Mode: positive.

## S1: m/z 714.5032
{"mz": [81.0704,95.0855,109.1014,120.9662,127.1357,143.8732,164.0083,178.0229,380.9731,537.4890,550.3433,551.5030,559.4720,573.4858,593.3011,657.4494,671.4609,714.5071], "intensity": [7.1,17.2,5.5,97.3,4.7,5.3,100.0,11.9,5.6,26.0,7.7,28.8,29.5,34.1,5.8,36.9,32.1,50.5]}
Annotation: Likely formula C37H74NO8P ([M+Na]+, ion C37H74NNaO8P+). Likely class: Glycerophospholipids. Elutes at 358 s.
Peak assignments: 81.0704: C6H9+ | 95.0855: C7H11+ | 109.1014: C8H13+ | 164.0083: C2H8NNaO4P+ | 537.4890: C34H65O4+ | 573.4858: C35H66NaO4+ | 657.4494: C34H67NaO8P+ | 671.4609: C35H69NaO8P+ | 714.5071: C37H74NNaO8P+ (precursor)
Structure candidates for C37H74NO8P [M+Na]+, most likely first: CCCCCCCCCCCCCCCC(=O)OCC(COP(=O)(O)OCCNC)OC(=O)CCCCCCCCCCCCCC 0.23 | CCCCCCCCCCCCCCCC(=O)OC(COC(=O)CCCCCCCCCCCCCC)COP(=O)(O)OCCNC 0.20 | other 0.57

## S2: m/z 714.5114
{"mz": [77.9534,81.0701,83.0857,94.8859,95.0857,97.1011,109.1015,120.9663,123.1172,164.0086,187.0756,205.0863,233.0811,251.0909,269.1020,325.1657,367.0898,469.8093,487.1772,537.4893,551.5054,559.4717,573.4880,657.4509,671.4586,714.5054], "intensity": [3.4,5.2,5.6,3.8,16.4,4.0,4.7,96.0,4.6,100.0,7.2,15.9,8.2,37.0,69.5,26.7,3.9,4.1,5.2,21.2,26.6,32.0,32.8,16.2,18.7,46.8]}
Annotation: PE 34:3, C39H72NO8P, [M+H]+; phosphatidylethanolamine by its class-specific fragments. Elutes at 363 s.
Peak assignments: 81.0701: C6H9+ | 83.0857: C6H11+ | 95.0857: C7H11+ | 97.1011: C7H13+ | 109.1015: C8H13+ | 123.1172: C9H15+ | 187.0756: C12H11O2+ | 205.0863: C12H13O3+ | 233.0811: C13H13O4+ | 251.0909: C13H15O5+ | 537.4893: C34H65O4+ | 551.5054: C35H67O4+ | 559.4717: C36H63O4+ | 573.4880: C37H65O4+ | 657.4509: C36H66O8P+ | 714.5054: C39H73NO8P+ (precursor)

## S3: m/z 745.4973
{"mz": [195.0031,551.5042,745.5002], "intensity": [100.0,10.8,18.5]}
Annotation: Likely formula C38H75O10P ([M+Na]+, ion C38H75NaO10P+). Likely class: Glycerophospholipids. Elutes at 363 s.
Peak assignments: 195.0031: C3H9NaO6P+ | 745.5002: C38H75NaO10P+ (precursor)

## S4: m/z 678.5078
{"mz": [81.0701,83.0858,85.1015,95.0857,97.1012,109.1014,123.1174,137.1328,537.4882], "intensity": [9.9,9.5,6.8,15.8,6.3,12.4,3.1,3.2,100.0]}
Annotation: PE 31:0, C36H72NO8P, [M+H]+; phosphatidylethanolamine by its class-specific fragments. Elutes at 366 s.
Peak assignments: 81.0701: C6H9+ | 83.0858: C6H11+ | 85.1015: C6H13+ | 95.0857: C7H11+ | 97.1012: C7H13+ | 109.1014: C8H13+ | 537.4882: C34H65O4+

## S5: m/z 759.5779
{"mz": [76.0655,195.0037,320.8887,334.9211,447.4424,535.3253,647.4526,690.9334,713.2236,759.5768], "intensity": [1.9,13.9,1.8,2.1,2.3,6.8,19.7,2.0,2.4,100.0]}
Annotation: Unknown. Elutes at 369 s.

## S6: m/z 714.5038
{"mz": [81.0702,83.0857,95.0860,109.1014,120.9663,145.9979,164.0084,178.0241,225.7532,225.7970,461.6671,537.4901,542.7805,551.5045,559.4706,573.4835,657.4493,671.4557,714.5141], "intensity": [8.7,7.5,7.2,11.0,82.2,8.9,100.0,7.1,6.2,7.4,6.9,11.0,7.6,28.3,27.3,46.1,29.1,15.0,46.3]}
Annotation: Likely formula C37H74NO8P ([M+Na]+, ion C37H74NNaO8P+). Likely class: Glycerophospholipids. Elutes at 370 s.
Peak assignments: 81.0702: C6H9+ | 83.0857: C6H11+ | 95.0860: C7H11+ | 109.1014: C8H13+ | 145.9979: C2H6NNaO3P+ | 164.0084: C2H8NNaO4P+ | 178.0241: C3H10NNaO4P+ | 537.4901: C34H65O4+ | 573.4835: C35H66NaO4+ | 657.4493: C34H67NaO8P+
Structure candidates for C37H74NO8P [M+Na]+, most likely first: CCCCCCCCCCCCCCCC(=O)OCC(COP(=O)(O)OCCNC)OC(=O)CCCCCCCCCCCCCC 0.23 | CCCCCCCCCCCCCCCC(=O)OC(COC(=O)CCCCCCCCCCCCCC)COP(=O)(O)OCCNC 0.20 | other 0.57

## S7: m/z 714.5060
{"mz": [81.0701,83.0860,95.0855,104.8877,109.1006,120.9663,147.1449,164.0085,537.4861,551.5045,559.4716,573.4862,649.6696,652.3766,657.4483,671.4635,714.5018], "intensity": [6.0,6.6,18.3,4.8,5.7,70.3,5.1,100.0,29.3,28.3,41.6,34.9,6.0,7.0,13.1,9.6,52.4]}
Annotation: Likely formula C37H74NO8P ([M+Na]+, ion C37H74NNaO8P+). Likely class: Glycerophospholipids. Elutes at 375 s.
Peak assignments: 81.0701: C6H9+ | 83.0860: C6H11+ | 95.0855: C7H11+ | 109.1006: C8H13+ | 164.0085: C2H8NNaO4P+ | 573.4862: C35H66NaO4+ | 657.4483: C34H67NaO8P+ | 671.4635: C35H69NaO8P+ | 714.5018: C37H74NNaO8P+ (precursor)
Structure candidates for C37H74NO8P [M+Na]+, most likely first: CCCCCCCCCCCCCCCC(=O)OCC(COP(=O)(O)OCCNC)OC(=O)CCCCCCCCCCCCCC 0.23 | CCCCCCCCCCCCCCCC(=O)OC(COC(=O)CCCCCCCCCCCCCC)COP(=O)(O)OCCNC 0.20 | other 0.57

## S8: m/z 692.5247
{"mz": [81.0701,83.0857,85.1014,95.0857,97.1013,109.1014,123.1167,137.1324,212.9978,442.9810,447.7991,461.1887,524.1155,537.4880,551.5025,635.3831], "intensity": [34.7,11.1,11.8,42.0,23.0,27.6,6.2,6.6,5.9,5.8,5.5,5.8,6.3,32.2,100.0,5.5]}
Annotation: Lipid: PE 32:0 (C37H74NO8P, [M+H]+). Elutes at 375 s.
Peak assignments: 81.0701: C6H9+ | 83.0857: C6H11+ | 85.1014: C6H13+ | 95.0857: C7H11+ | 97.1013: C7H13+ | 109.1014: C8H13+ | 123.1167: C9H15+ | 137.1324: C10H17+ | 537.4880: C34H65O4+ | 551.5025: C35H67O4+

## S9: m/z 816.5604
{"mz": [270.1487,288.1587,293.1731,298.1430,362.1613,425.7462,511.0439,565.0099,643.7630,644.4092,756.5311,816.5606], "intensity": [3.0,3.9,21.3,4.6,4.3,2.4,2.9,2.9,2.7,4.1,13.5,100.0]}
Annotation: No annotation. Elutes at 379 s.

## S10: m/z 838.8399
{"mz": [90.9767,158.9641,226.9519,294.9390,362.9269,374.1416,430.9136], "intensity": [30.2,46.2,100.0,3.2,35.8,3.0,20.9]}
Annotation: Unassigned. Elutes at 388 s.

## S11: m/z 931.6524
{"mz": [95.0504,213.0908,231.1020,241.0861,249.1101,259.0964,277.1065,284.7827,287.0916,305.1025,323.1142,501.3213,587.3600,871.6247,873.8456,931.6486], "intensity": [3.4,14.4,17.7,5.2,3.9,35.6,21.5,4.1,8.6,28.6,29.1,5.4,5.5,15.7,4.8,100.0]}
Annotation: Not annotated. Elutes at 403 s.

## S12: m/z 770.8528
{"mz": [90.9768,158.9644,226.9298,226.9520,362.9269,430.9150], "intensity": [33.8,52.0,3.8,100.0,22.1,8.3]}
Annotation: No confident match or formula. Elutes at 418 s.

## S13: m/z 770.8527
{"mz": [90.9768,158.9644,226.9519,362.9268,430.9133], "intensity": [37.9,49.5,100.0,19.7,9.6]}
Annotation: Unknown. Elutes at 424 s.

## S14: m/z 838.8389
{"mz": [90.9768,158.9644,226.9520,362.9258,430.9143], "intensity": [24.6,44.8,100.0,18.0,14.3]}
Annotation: No confident match or formula. Elutes at 434 s.

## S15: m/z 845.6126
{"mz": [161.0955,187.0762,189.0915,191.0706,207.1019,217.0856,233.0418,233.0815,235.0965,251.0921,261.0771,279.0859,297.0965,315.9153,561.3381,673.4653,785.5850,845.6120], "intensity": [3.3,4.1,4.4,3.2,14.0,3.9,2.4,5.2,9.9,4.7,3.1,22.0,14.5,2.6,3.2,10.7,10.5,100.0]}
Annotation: No confident match or formula. Elutes at 436 s.

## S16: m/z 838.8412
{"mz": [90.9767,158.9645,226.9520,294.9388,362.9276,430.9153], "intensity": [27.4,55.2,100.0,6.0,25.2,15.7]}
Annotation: Unassigned. Elutes at 439 s.

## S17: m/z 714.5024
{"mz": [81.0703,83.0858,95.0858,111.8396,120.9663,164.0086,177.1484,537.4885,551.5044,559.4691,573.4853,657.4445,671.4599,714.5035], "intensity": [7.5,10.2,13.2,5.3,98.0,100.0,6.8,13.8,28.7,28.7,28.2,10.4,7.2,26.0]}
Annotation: Likely formula C37H74NO8P ([M+Na]+, ion C37H74NNaO8P+). Likely class: Glycerophospholipids. Elutes at 439 s.
Peak assignments: 81.0703: C6H9+ | 83.0858: C6H11+ | 95.0858: C7H11+ | 164.0086: C2H8NNaO4P+ | 177.1484: C9H21O3+ | 559.4691: C34H64NaO4+ | 573.4853: C35H66NaO4+ | 657.4445: C34H67NaO8P+ | 671.4599: C35H69NaO8P+ | 714.5035: C37H74NNaO8P+ (precursor)

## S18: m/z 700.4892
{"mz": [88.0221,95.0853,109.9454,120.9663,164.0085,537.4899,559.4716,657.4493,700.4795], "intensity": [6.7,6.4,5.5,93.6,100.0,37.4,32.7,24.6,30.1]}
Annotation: Likely formula C36H72NO8P ([M+Na]+, ion C36H72NNaO8P+). Likely class: Glycerophospholipids. Elutes at 443 s.
Peak assignments: 95.0853: C7H11+ | 164.0085: C2H8NNaO4P+ | 537.4899: C34H65O4+ | 559.4716: C34H64NaO4+ | 657.4493: C34H67NaO8P+

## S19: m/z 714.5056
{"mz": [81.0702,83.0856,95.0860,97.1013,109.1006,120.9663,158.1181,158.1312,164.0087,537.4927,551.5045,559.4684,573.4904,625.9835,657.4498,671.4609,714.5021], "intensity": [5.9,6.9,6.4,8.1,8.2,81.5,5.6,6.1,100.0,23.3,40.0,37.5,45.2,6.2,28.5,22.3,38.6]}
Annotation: Likely formula C37H74NO8P ([M+Na]+, ion C37H74NNaO8P+). Likely class: Glycerophospholipids. Elutes at 445 s.
Peak assignments: 81.0702: C6H9+ | 83.0856: C6H11+ | 95.0860: C7H11+ | 97.1013: C7H13+ | 109.1006: C8H13+ | 158.1181: C8H16NO2+ | 164.0087: C2H8NNaO4P+ | 559.4684: C34H64NaO4+ | 671.4609: C35H69NaO8P+ | 714.5021: C37H74NNaO8P+ (precursor)

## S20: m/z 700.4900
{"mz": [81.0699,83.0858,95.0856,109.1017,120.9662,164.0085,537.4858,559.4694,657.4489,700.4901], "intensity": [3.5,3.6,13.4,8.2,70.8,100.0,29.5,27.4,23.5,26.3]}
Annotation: Likely formula C36H72NO8P ([M+Na]+, ion C36H72NNaO8P+). Likely class: Glycerophospholipids. Elutes at 458 s.
Peak assignments: 95.0856: C7H11+ | 109.1017: C8H13+ | 164.0085: C2H8NNaO4P+ | 559.4694: C34H64NaO4+ | 657.4489: C34H67NaO8P+ | 700.4901: C36H72NNaO8P+ (precursor)

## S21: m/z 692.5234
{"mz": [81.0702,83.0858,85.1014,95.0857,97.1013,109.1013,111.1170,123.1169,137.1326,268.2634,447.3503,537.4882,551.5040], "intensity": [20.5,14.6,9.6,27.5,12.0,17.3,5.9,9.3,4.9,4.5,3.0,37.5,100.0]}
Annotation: phosphatidylethanolamine; PE 32:0; C37H74NO8P; [M+H]+. Only the total of carbons and double bonds is known. Elutes at 460 s.
Peak assignments: 81.0702: C6H9+ | 83.0858: C6H11+ | 85.1014: C6H13+ | 95.0857: C7H11+ | 97.1013: C7H13+ | 109.1013: C8H13+ | 111.1170: C8H15+ | 123.1169: C9H15+ | 137.1326: C10H17+ | 268.2634: C17H34NO+ | 537.4882: C34H65O4+ | 551.5040: C35H67O4+

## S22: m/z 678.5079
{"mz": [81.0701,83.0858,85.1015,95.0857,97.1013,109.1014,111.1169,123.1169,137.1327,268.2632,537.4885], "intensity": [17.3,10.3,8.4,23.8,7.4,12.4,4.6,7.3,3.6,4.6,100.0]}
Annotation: phosphatidylethanolamine; PE 31:0; C36H72NO8P; [M+H]+. Sum composition; the individual chains are not resolved. Elutes at 460 s.
Peak assignments: 81.0701: C6H9+ | 83.0858: C6H11+ | 85.1015: C6H13+ | 95.0857: C7H11+ | 97.1013: C7H13+ | 109.1014: C8H13+ | 111.1169: C8H15+ | 123.1169: C9H15+ | 268.2632: C17H34NO+ | 537.4885: C34H65O4+

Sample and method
Organism: Bacillus subtilis
Acquired on: Q Exactive
Medium: LB
Data set: Bacilus subtilis fungus interaction II
Keywords: B. subtilis, non-targted metabolomics, Microbe-Microbe interaction, Chemical Ecology
Repository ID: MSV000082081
